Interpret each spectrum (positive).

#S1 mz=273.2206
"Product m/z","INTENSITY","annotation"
"273.220","999","C19H29O+ (precursor)"
"258.197","932",""
"201.164","392","C15H21+ (loss of C4H8O)"
"145.100","310","C11H13+ (loss of C8H16O)"
"215.142","299","C15H19O+ (loss of C4H10)"
"188.118","287",""
"121.102","258","C9H13+ (loss of C10H16O)"
"149.095","208","C10H13O+ (loss of C9H16)"
"255.208","205","C19H27+ (loss of H2O)"
"173.129","189",""
"135.079","184","C9H11O+ (loss of C10H18)"
"163.111","173","C11H15O+ (loss of C8H14)"
"98.070","168",""
"161.132","165","C12H17+ (loss of C7H12O)"
-> The ion is C19H29O+. RT = 7.0 min

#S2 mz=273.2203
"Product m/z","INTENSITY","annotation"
"273.220","999","C19H29O+ (precursor)"
"258.198","523",""
"145.101","311","C11H13+ (loss of C8H16O)"
"201.163","271","C15H21+ (loss of C4H8O)"
"135.082","265","C9H11O+ (loss of C10H18)"
"149.096","241","C10H13O+ (loss of C9H16)"
"111.080","224","C7H11O+ (loss of C12H18)"
"109.102","175","C8H13+ (loss of C11H16O)"
"188.117","172",""
"189.128","171","C13H17O+ (loss of C6H12)"
"161.094","170",""
"259.199","145",""
"217.158","143","C15H21O+ (loss of C4H8)"
"159.113","143",""
-> The ion is C19H29O+. RT = 15.0 min

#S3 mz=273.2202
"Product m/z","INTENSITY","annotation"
"273.220","999","C19H29O+ (precursor)"
"258.196","591",""
"201.163","338","C15H21+ (loss of C4H8O)"
"188.119","212",""
"215.143","207","C15H19O+ (loss of C4H10)"
"145.102","198","C11H13+ (loss of C8H16O)"
"135.079","184","C9H11O+ (loss of C10H18)"
"159.114","144",""
"189.125","135",""
"259.200","129",""
"161.092","123",""
"123.082","122","C8H11O+ (loss of C11H18)"
"119.085","118","C9H11+ (loss of C10H18O)"
"133.100","115","C10H13+ (loss of C9H16O)"
-> The ion is C19H29O+. RT = 3.0 min

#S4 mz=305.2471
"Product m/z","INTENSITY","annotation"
"201.163","999","C15H21+ (loss of C5H12O2)"
"159.116","503","C12H15+ (loss of C8H18O2)"
"287.240","502","C20H31O+ (loss of H2O)"
"269.224","374","C20H29+ (loss of 2 H2O)"
"147.116","369","C11H15+ (loss of C9H18O2)"
"202.167","365",""
"199.148","346",""
"145.102","336","C11H13+ (loss of C9H20O2)"
"107.086","334","C8H11+ (loss of C12H22O2)"
"121.102","328","C9H13+ (loss of C11H20O2)"
"288.237","313",""
"109.102","294","C8H13+ (loss of C12H20O2)"
"173.132","277","C13H17+ (loss of C7H16O2)"
"133.103","274","C10H13+ (loss of C10H20O2)"
-> The ion is C20H33O2+. RT = 6.7 min

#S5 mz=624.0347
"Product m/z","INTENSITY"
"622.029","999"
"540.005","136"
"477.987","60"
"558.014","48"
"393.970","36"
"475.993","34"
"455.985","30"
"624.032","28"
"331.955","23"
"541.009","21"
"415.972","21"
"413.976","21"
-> Not annotated. RT = 14.3 min

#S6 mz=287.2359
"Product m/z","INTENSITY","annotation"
"287.235","999","C20H31O+ (precursor)"
"147.116","429","C11H15+ (loss of C9H16O)"
"285.220","401",""
"175.145","231",""
"157.098","199",""
"171.118","193","C13H15+ (loss of C7H16O)"
"213.163","175","C16H21+ (loss of C4H10O)"
"105.068","174",""
"133.098","169",""
"135.116","169","C10H15+ (loss of C10H16O)"
"269.224","166","C20H29+ (loss of H2O)"
"145.099","164","C11H13+ (loss of C9H18O)"
"185.131","164","C14H17+ (loss of C6H14O)"
"159.118","161","C12H15+ (loss of C8H16O)"
-> The ion is C20H31O+. RT = 2.9 min

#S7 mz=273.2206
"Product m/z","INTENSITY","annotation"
"273.220","999","C19H29O+ (precursor)"
"258.196","567",""
"145.101","347","C11H13+ (loss of C8H16O)"
"215.142","311","C15H19O+ (loss of C4H10)"
"201.163","302","C15H21+ (loss of C4H8O)"
"135.080","262","C9H11O+ (loss of C10H18)"
"163.110","219","C11H15O+ (loss of C8H14)"
"175.112","213","C12H15O+ (loss of C7H14)"
"255.208","190","C19H27+ (loss of H2O)"
"173.095","189","C12H13O+ (loss of C7H16)"
"121.065","188","C8H9O+ (loss of C11H20)"
"107.087","185","C8H11+ (loss of C11H18O)"
"149.096","180","C10H13O+ (loss of C9H16)"
"159.116","164","C12H15+ (loss of C7H14O)"
-> The ion is C19H29O+. RT = 3.0 min

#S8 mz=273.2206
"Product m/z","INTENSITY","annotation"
"273.220","999","C19H29O+ (precursor)"
"258.195","523",""
"201.165","478","C15H21+ (loss of C4H8O)"
"163.110","307",""
"145.099","298",""
"111.080","226","C7H11O+ (loss of C12H18)"
"189.167","219",""
"159.117","215","C12H15+ (loss of C7H14O)"
"97.066","195","C6H9O+ (loss of C13H20)"
"173.095","194","C12H13O+ (loss of C7H16)"
"107.087","182","C8H11+ (loss of C11H18O)"
"149.095","177","C10H13O+ (loss of C9H16)"
"105.068","171",""
"133.099","171",""
-> The ion is C19H29O+. RT = 19.0 min

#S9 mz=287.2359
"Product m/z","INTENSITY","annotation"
"135.080","999","C9H11O+ (loss of C11H20)"
"287.235","788","C20H31O+ (precursor)"
"145.102","407","C11H13+ (loss of C9H18O)"
"147.117","354","C11H15+ (loss of C9H16O)"
"285.221","321",""
"121.098","259",""
"123.117","234","C9H15+ (loss of C11H16O)"
"213.164","234","C16H21+ (loss of C4H10O)"
"157.098","229",""
"109.100","226","C8H13+ (loss of C12H18O)"
"119.088","225",""
"133.097","212",""
"117.069","206","C9H9+ (loss of C11H22O)"
"135.120","199",""
-> The ion is C20H31O+. RT = 7.1 min

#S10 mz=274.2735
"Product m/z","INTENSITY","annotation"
"274.273","999","C16H36NO2+ (precursor)"
"256.264","247","C16H34NO+ (loss of H2O)"
"106.085","119","C4H12NO2+ (loss of C12H24)"
"230.249","85","C14H32NO+ (loss of C2H4O)"
"257.267","48",""
"102.091","40","C5H12NO+ (loss of C11H24O)"
"230.162","28",""
"69.919","24",""
"151.941","24",""
"158.070","22",""
"211.266","21",""
"213.944","21",""
"88.072","21",""
"149.090","21",""
-> The ion is C16H36NO2+. RT = 6.0 min.
Chance of each structure: 0.21 Palmitic acid, CCCCCCCCCCCCCCCC(=O)O as [M+NH4]+; 0.09 Lauryldiethanolamine, CCCCCCCCCCCCN(CCO)CCO as [M+H]+; 0.70 not listed

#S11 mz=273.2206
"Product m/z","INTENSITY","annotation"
"273.220","999","C19H29O+ (precursor)"
"258.197","399",""
"145.099","317",""
"201.163","235","C15H21+ (loss of C4H8O)"
"111.078","192",""
"135.081","187","C9H11O+ (loss of C10H18)"
"147.115","179","C11H15+ (loss of C8H14O)"
"188.121","166",""
"119.086","162","C9H11+ (loss of C10H18O)"
"133.099","160",""
"149.097","155","C10H13O+ (loss of C9H16)"
"230.160","153",""
"189.124","143",""
"121.099","141",""
-> The ion is C19H29O+. RT = 19.0 min

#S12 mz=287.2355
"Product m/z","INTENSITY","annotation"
"287.235","999","C20H31O+ (precursor)"
"147.116","326","C11H15+ (loss of C9H16O)"
"285.219","318",""
"213.162","253","C16H21+ (loss of C4H10O)"
"269.223","201",""
"171.115","197","C13H15+ (loss of C7H16O)"
"159.116","197","C12H15+ (loss of C8H16O)"
"185.132","172","C14H17+ (loss of C6H14O)"
"107.083","170",""
"157.101","153","C12H13+ (loss of C8H18O)"
"121.100","141","C9H13+ (loss of C11H18O)"
"133.100","133","C10H13+ (loss of C10H18O)"
"119.085","129","C9H11+ (loss of C11H20O)"
"135.116","123","C10H15+ (loss of C10H16O)"
-> The ion is C20H31O+. RT = 10.9 min

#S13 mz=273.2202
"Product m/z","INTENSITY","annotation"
"273.221","999","C19H29O+ (precursor)"
"258.199","588",""
"121.063","383","C8H9O+ (loss of C11H20)"
"135.080","373","C9H11O+ (loss of C10H18)"
"145.099","348",""
"201.162","347","C15H21+ (loss of C4H8O)"
"163.112","318","C11H15O+ (loss of C8H14)"
"111.081","247","C7H11O+ (loss of C12H18)"
"259.199","242",""
"107.086","229","C8H11+ (loss of C11H18O)"
"188.119","224",""
"105.070","216","C8H9+ (loss of C11H20O)"
"199.147","200","C15H19+ (loss of C4H10O)"
"133.099","192",""
-> The ion is C19H29O+. RT = 7.0 min

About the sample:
Acquired on: maXis
Sample: run type: blank
Title: Cave Bacteria Metabolic Profiling
Keywords: Cave Bacteria
Repository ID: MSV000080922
